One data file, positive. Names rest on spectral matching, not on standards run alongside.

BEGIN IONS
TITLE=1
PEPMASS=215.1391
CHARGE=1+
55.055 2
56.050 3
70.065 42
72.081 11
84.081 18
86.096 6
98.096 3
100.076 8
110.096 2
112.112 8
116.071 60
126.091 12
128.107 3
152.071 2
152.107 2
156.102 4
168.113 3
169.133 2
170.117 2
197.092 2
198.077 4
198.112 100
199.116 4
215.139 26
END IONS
Ion C10H19N2O3+, likely [M+H]+ of C10H18N2O3; structure open. (p = 0.96). Eluted at 0.4 min.
Candidates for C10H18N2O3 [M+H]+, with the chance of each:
1-(5-aminopentanoyl)pyrrolidine-2-carboxylic acid, NCCCCC(=O)N1CCCC1C(=O)O (in silico) (19%)
none of these (81%)

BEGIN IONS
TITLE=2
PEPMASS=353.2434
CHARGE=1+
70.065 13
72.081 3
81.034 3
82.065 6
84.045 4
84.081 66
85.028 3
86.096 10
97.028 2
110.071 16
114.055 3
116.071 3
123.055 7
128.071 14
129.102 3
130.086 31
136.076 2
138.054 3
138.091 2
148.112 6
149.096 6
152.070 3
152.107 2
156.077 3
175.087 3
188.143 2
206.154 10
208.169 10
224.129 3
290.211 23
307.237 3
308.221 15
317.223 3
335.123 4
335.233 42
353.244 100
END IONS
Ion C19H33N2O4+, likely [M+H]+ of C19H32N2O4; structure open. (p = 0.79). Eluted at 0.4 min.

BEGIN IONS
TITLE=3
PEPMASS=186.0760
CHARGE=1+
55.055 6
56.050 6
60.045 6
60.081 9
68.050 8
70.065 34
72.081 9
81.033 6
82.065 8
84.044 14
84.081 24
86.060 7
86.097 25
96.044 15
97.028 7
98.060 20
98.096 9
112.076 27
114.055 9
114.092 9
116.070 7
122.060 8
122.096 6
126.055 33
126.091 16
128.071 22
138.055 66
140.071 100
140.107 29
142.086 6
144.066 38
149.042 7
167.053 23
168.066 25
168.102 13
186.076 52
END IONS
Fragment formulas: 144.066 C6H10NO3+, 140.071 C7H10NO2+, 138.055 C7H8NO2+. Composition C8H12NO4+; not identified further. (p = 1.00). Eluted at 0.4 min.
Candidates, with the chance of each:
N-acetylglucosamine, CC(=O)NC1C(O)OC(CO)C(O)C1O as [M+H-2H2O]+ (27%)
CC(=O)NC1=CC(O)C(CO)OC1O as [M+H-H2O]+ (7%)
CC(=O)NC1C2OCC(O2)C(O)C1O as [M+H-H2O]+ (6%)
N-Acetyl-D-Mannosamine, CC(=O)NC(C=O)C(O)C(O)C(O)CO as [M+H-2H2O]+ (5%)
CC(=O)NC1C(O)OC2COC1C2O as [M+H-H2O]+ (3%)
none of these (52%)

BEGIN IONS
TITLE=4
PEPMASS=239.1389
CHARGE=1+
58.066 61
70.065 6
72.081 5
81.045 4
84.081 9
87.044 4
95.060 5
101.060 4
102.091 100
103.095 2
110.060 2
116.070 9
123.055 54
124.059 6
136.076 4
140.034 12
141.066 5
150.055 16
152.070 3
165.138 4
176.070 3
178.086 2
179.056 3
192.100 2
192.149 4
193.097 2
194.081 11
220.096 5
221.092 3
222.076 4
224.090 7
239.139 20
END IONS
Peaks explained: 150.055 C8H8NO2+, 123.055 C6H7N2O+, 102.091 C5H12NO+, 58.066 C3H8N+. Ion C12H19N2O3+, likely [M+H]+ of C12H18N2O3; structure open. (p = 0.72). Eluted at 0.4 min.

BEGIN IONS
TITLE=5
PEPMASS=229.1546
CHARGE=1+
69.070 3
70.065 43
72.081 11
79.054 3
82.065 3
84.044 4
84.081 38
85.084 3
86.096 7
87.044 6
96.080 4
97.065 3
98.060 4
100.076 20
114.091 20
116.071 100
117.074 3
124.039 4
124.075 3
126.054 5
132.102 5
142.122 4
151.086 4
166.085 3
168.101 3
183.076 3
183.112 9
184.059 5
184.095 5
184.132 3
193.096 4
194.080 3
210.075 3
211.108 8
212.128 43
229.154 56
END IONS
Ion C11H21N2O3+, likely [M+H]+ of C11H20N2O3; structure open. Likely class: Carboxylic acids and derivatives. (p = 0.96). Eluted at 0.5 min.
Candidates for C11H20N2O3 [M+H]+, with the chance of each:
1-(6-aminohexanoyl)pyrrolidine-2-carboxylic acid, NCCCCCC(=O)N1CCCC1C(=O)O (in silico) (19%)
none of these (81%)

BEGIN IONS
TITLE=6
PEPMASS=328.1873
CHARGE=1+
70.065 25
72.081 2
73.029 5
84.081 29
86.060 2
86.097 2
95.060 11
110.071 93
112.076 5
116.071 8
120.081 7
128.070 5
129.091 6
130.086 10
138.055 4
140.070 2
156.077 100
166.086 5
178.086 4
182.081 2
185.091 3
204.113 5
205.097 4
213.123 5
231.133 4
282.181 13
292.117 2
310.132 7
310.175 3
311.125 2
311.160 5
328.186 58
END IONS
Main product ions: 156.077 C6H10N3O2+, 110.071 C5H8N3+, 84.081 C5H10N+. Tentative composition C15H26N3O5+. (p = 0.66). Eluted at 0.5 min.

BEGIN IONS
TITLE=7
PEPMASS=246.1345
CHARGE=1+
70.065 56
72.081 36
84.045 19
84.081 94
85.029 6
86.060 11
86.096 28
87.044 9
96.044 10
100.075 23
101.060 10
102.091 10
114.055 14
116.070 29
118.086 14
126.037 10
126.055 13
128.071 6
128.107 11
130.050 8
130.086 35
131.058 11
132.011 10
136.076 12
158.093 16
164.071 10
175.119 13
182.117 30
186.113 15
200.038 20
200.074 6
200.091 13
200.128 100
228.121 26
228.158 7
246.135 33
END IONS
Ion C11H20NO5+, likely [M+H]+ of C11H19NO5; structure open. (p = 0.93). Eluted at 0.5 min.

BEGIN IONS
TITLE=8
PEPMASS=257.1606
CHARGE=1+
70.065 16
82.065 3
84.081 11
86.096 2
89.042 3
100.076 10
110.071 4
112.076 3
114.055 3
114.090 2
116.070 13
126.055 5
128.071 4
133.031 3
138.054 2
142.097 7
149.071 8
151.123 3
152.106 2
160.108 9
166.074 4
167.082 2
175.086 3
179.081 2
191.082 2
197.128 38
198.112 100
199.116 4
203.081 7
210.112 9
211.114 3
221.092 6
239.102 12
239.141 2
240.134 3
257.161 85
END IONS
Ion C11H21N4O3+, likely [M+H]+ of C11H20N4O3; structure open. Likely class: Carboxylic acids and derivatives. (p = 0.94). Eluted at 0.5 min.
Candidates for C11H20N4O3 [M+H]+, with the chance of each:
N=C(N)NCCCCC(=O)N1CCCC1C(=O)O (in silico) (20%)
none of these (80%)

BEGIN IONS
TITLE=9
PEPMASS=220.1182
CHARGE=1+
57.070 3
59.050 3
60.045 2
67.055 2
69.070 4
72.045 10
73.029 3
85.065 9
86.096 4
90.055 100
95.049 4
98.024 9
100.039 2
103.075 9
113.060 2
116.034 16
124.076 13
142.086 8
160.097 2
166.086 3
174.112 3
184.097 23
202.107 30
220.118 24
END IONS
Main product ions: 202.107 C9H16NO4+, 184.097 C9H14NO3+, 90.055 C3H8NO2+. pantothenic acid, C9H17NO5, [M+H]+, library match (level 2). SMILES CC(C)(CO)C(O)C(=O)NCCC(=O)O. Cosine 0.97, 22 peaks. Eluted at 0.5 min.

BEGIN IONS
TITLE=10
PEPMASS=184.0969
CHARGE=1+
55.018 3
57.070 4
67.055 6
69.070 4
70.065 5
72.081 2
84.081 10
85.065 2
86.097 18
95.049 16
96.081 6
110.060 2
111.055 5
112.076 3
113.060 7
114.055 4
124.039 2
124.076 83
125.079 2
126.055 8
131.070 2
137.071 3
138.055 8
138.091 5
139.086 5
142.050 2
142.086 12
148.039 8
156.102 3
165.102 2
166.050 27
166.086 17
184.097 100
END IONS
Fragment formulas: 166.086 C9H12NO2+, 142.086 C7H12NO2+, 124.076 C7H10NO+, 95.049 C6H7O+, 86.097 C5H12N+, 84.081 C5H10N+. Composition C9H14NO3+; not identified further. (p = 1.00). Eluted at 0.5 min.

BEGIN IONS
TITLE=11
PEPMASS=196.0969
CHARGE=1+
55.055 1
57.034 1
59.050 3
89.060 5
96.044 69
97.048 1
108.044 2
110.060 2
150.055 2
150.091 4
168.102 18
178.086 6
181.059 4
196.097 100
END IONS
Main product ions: 178.086 C10H12NO2+, 168.102 C9H14NO2+, 96.044 C5H6NO+. Composition C10H14NO3+; not identified further. (p = 1.00). Eluted at 0.5 min.

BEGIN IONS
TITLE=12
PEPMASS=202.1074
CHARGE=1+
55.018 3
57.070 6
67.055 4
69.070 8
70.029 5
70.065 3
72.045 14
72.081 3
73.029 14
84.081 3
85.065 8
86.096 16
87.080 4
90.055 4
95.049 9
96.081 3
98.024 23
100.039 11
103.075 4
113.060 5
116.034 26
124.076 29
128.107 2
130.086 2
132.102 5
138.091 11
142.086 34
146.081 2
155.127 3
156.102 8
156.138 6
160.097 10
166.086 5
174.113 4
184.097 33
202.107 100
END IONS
Composition C9H16NO4+; not identified further. Likely class: Organooxygen compounds. (p = 1.00). Eluted at 0.5 min.

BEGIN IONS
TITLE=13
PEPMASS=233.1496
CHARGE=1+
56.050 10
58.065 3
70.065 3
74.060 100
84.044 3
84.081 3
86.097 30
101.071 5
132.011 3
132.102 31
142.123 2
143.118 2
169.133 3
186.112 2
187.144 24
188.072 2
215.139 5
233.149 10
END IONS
Composition C10H21N2O4+; not identified further. (p = 1.00). Eluted at 0.5 min.

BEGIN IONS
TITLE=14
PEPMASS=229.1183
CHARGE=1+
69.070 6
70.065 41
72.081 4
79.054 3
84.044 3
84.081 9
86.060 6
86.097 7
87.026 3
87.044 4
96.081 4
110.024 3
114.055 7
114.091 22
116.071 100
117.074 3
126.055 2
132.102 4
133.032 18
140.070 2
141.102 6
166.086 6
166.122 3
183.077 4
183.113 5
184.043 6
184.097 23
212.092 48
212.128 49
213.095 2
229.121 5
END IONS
Ion C10H17N2O4+, likely [M+H]+ of C10H16N2O4; structure open. (p = 0.97). Eluted at 0.6 min.
Candidates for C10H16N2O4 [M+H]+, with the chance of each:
CC(CC(N)=O)C(=O)N1CCCC1C(=O)O (33%)
NC(=O)CCCC(=O)N1CCCC1C(=O)O (in silico) (3%)
none of these (64%)

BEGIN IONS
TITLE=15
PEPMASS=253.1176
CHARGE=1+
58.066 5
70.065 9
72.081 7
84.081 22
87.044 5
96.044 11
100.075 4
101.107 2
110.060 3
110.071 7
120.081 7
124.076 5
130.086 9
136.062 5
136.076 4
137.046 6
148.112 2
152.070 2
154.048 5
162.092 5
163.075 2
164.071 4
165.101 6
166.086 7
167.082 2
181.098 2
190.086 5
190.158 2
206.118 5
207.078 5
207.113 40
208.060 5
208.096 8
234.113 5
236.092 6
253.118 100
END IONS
Tentative composition C12H17N2O4+. (p = 0.87). Eluted at 0.6 min.

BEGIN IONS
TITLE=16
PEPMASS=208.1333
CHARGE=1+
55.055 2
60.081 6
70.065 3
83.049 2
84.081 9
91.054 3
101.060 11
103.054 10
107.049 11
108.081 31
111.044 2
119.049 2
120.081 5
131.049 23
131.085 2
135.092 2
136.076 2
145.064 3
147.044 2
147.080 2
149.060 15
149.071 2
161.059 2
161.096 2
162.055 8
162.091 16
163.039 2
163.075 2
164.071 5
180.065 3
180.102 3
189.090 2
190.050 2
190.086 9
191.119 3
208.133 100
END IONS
Composition C12H18NO2+; not identified further. (p = 0.99). Eluted at 0.6 min.

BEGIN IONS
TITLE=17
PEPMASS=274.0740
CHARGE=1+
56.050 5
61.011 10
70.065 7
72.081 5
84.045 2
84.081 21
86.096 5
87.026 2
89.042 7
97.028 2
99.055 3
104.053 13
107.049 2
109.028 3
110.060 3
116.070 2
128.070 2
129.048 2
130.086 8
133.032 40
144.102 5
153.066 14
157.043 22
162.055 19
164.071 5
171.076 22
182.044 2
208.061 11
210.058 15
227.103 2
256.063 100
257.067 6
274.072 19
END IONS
Ion C11H16NO5S+, likely [M+H]+ of C11H15NO5S; structure open. (p = 0.94). Eluted at 0.6 min.
Candidates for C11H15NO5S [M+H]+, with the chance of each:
CSCCC(NC(=O)c1ccc(CO)o1)C(=O)O (in silico) (16%)
none of these (84%)

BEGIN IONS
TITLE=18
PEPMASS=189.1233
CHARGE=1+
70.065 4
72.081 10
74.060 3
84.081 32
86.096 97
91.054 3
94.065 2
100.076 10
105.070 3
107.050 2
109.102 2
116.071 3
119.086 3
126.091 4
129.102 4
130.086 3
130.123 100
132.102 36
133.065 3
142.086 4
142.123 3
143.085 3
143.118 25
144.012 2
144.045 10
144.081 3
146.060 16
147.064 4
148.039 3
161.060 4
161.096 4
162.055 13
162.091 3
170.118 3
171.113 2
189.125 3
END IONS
Composition C8H17N2O3+; not identified further. (p = 1.00). Eluted at 0.6 min.

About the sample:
Organism: Mus musculus
MS platform: Q Exactive
Run details: sleep: ad libitum; time: post stress; latitude and longitude as deposited: 42.06 N, 87.67 W; strain: C57BL/6N; material: stool; method: C18 reverse phase, positive mode, Q Exactive; extract: methanol-water (1:1); treatment: MV
Data set: ONR Primary - Stool
Tags: sleep, GNPS, ONR, Stool, Metabolomics
MassIVE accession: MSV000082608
